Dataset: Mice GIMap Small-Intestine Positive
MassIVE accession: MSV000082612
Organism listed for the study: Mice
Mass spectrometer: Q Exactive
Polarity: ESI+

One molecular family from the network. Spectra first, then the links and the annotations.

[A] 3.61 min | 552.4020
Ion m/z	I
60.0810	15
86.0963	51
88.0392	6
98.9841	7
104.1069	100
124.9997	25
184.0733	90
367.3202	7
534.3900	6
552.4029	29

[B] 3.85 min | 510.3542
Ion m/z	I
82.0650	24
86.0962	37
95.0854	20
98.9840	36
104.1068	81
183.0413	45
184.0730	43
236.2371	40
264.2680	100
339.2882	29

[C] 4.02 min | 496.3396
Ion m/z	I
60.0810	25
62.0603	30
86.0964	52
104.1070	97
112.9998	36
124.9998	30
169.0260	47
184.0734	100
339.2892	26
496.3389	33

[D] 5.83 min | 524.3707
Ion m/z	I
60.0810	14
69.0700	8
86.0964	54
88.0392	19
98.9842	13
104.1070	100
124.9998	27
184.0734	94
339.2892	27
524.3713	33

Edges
D to A: +28.0313, +C2H4
C to A: +56.0624, +C4H8
C to B: +14.0146, +CH2

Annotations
A: [M+H]+ of LPC 20:0, C28H58NO7P (rule-based lipid annotation).
D: [M+H]+ of LPC 18:0, C26H54NO7P (rule-based lipid annotation).
C: Level 3: LPC 16:0 | C24H50NO7P | [M+H]+. Branching and the place of the chain on the backbone are not determined.
B: Ion formula probably C25H53NO7P+. Likely class: Glycerophospholipids.
